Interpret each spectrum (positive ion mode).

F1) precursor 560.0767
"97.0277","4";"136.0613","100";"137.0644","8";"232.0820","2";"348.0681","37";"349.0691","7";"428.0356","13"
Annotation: Adenosine 5'-diphosphoribose, Nc1ncnc2c1ncn2C1OC(COP(=O)(O)OP(=O)(O)OCC(O)C(O)C(O)C=O)C(O)C1O or a close isomer (C15H23N5O14P2, [M+H]+). Eluted at 3.5 min.
Assigned peaks: 97.0277: C5H5O2+
Possible structures for C15H23N5O14P2 [M+H]+ (probability): 13% Adenosine 5'-diphosphoribose, Nc1ncnc2c1ncn2C1OC(COP(=O)(O)OP(=O)(O)OCC2OC(O)C(O)C2O)C(O)C1O; 87% not listed

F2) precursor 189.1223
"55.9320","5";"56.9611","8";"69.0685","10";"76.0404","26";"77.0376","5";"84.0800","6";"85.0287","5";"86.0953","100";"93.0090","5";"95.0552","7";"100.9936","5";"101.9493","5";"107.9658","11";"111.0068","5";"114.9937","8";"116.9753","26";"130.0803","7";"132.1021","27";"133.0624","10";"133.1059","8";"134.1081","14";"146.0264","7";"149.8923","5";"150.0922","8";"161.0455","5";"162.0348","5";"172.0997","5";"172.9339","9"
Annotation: Ion C8H17N2O3+, likely [M+H]+ of C8H16N2O3; structure open. Class: Carboxylic acids and derivatives. Eluted at 4.3 min.
Assigned peaks: 76.0404: C2H6NO2+; 77.0376: C6H5+; 84.0800: C5H10N+; 85.0287: C4H5O2+; 86.0953: C5H12N+; 132.1021: C6H14NO2+ (loss of C2H3NO)

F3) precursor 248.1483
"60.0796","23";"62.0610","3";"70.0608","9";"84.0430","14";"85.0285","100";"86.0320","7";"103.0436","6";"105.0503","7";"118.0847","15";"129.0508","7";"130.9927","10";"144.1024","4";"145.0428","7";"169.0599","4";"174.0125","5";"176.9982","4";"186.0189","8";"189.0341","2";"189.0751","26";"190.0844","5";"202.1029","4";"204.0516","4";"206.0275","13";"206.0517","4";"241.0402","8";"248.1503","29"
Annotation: CAR 4:0;O, C11H21NO5, [M+H]+; acylcarnitine by its class-specific fragments. Eluted at 1.7 min.
Assigned peaks: 60.0796: C3H10N+; 85.0285: C4H5O2+; 189.0751: C8H13O5+ (loss of C3H9N); 248.1503: precursor

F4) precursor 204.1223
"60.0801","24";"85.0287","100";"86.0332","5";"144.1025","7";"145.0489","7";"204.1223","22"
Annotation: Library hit: Acetylcarnitine; C9H18NO4; [M]+; CC(=O)OC(CC(=O)O)C[N+](C)(C)C. In shorthand, CAR 2:0. (Lipids and lipid-like molecules / Fatty Acyls). Eluted at 1.6 min.
Assigned peaks: 60.0801: C3H10N+ protonated trimethylamine; 85.0287: C4H5O2+ acylcarnitine marker; 144.1025: C7H14NO2+ (loss of C2H4O2); 145.0489: C6H9O4+ (piece *CC(CC(=O)O)OC(C)=O); 204.1223: precursor

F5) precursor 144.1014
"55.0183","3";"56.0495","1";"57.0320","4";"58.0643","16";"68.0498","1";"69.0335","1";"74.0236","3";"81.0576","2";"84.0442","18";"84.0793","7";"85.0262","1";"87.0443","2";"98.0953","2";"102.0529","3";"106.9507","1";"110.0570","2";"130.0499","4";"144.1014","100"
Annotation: Composition C7H14NO2+; not identified further. Eluted at 1.4 min.
Assigned peaks: 55.0183: C3H3O+ (loss of C4H11NO); 56.0495: C3H6N+ (loss of C4H8O2); 58.0643: C3H8N+ (loss of C4H6O2); 69.0335: C4H5O+ (loss of C3H9NO); 74.0236: C2H4NO2+ (loss of C5H10); 84.0442: C4H6NO+ (loss of C3H8O); 87.0443: C4H7O2+ (loss of C3H7N); 98.0953: C6H12N+ (loss of CH2O2); 144.1014: precursor

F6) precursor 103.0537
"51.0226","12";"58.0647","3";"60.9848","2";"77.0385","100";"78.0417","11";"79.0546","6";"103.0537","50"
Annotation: Composition C8H7+; not identified further. Eluted at 3.9 min.
Assigned peaks: 51.0226: C4H3+ (loss of C4H4); 77.0385: C6H5+ (loss of C2H2); 103.0537: precursor

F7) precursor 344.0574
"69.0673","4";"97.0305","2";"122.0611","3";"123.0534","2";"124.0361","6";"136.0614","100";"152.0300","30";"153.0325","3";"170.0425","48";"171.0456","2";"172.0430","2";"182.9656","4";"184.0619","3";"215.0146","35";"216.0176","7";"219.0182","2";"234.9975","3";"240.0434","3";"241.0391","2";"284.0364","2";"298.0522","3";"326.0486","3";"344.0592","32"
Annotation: Ion C11H15NNaO10+, likely [M+Na]+ of C11H15NO10; structure open. Another ion of the same compound would help confirm this. Eluted at 1.9 min.
Assigned peaks: 124.0361: C4H7NNaO2+; 136.0614: C4H10NO4+; 170.0425: C5H9NNaO4+; 215.0146: C6H8NaO7+; 344.0592: precursor

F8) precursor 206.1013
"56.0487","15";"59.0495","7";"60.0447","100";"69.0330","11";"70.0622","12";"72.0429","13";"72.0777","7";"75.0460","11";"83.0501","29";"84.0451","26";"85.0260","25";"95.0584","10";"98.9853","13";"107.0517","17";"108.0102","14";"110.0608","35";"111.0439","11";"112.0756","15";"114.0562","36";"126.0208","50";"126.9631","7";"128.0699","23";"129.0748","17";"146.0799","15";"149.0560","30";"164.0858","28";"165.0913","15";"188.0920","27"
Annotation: Composition C8H16NO5+; not identified further. Eluted at 1.5 min.
Assigned peaks: 56.0487: C3H6N+; 59.0495: C3H7O+; 60.0447: C2H6NO+; 69.0330: C4H5O+; 83.0501: C5H7O+; 84.0451: C4H6NO+; 110.0608: C6H8NO+ (loss of C2H8O4); 111.0439: C6H7O2+ (loss of C2H9NO3); 112.0756: C6H10NO+ (loss of C2H6O4); 128.0699: C6H10NO2+ (loss of C2H6O3); 146.0799: C6H12NO3+ (loss of C2H4O2); 188.0920: C8H14NO4+ (loss of H2O)
Possible structures for C8H15NO5 [M+H]+ (probability): 25% 2-(Acetylamino)-2,6-Dideoxy-Alpha-Galactopyranose, CC(=O)NC1C(O)OC(C)C(O)C1O; 10% 1-Deoxy-N-acetylglucosamine, CC(=O)NC1COC(CO)C(O)C1O; 5% N-(3,4,5-trihydroxy-6-methyloxan-2-yl)acetamide, CC(=O)NC1OC(C)C(O)C(O)C1O; 60% not listed

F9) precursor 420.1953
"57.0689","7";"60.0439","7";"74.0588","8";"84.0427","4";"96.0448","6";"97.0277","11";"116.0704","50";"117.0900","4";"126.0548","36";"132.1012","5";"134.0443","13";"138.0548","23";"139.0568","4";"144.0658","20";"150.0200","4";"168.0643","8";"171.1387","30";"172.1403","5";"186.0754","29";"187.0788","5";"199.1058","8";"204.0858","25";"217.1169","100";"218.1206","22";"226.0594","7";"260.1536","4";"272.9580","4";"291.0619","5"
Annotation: Ion C17H30N3O9+, likely [M+H]+ of C17H29N3O9; structure open. Class: Organooxygen compounds. Eluted at 2.4 min.
Assigned peaks: 57.0689: C4H9+; 60.0439: C2H6NO+; 74.0588: C3H8NO+; 96.0448: C5H6NO+; 97.0277: C5H5O2+; 116.0704: C5H10NO2+; 117.0900: C6H13O2+; 126.0548: C6H8NO2+; 132.1012: C6H14NO2+; 134.0443: C4H8NO4+; 138.0548: C7H8NO2+; 144.0658: C6H10NO3+; 168.0643: C8H10NO3+; 171.1387: C10H19O2+; 186.0754: C8H12NO4+; 204.0858: C8H14NO5+; 217.1169: C9H17N2O4+; 226.0594: C12H8N3O2+
Possible structures for C17H29N3O9 [M+H]+ (probability): 20% CC(=O)NC1C(OC(C)C(N)C(=O)N2CCCC2C(=O)O)OC(CO)C(O)C1O (in silico); 80% not listed

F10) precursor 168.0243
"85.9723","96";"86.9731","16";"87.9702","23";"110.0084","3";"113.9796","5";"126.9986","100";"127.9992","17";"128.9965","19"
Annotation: No annotation. Eluted at 1.0 min.

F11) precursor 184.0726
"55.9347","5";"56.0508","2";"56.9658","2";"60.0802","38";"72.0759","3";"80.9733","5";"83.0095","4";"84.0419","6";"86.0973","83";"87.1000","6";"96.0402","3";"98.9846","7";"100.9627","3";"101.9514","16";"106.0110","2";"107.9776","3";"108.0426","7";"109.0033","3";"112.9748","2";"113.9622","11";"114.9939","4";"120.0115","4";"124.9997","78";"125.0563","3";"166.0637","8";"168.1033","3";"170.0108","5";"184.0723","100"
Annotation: Composition C5H15NO4P+; not identified further. Eluted at 1.8 min.
Assigned peaks: 60.0802: C3H10N+; 80.9733: H2O3P+; 86.0973: C5H12N+ (loss of H3PO4); 98.9846: H4O4P+ (loss of C5H11N); 124.9997: C2H6O4P+ (loss of C3H9N); 166.0637: C5H13NO3P+ (loss of H2O); 184.0723: precursor

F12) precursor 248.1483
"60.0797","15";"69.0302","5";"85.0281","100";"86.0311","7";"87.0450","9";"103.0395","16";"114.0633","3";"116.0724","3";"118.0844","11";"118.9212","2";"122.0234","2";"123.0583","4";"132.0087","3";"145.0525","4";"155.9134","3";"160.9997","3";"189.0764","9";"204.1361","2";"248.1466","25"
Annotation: acylcarnitine; CAR 4:0;O; C11H21NO5; [M+H]+. Eluted at 2.3 min.
Assigned peaks: 60.0797: C3H10N+; 85.0281: C4H5O2+; 87.0450: C4H7O2+; 103.0395: C4H7O3+; 189.0764: C8H13O5+ (loss of C3H9N); 248.1466: precursor

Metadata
Source given for the study: Homo sapiens
Mass spectrometer: 6545 Q-TOF LC/MS
Preparation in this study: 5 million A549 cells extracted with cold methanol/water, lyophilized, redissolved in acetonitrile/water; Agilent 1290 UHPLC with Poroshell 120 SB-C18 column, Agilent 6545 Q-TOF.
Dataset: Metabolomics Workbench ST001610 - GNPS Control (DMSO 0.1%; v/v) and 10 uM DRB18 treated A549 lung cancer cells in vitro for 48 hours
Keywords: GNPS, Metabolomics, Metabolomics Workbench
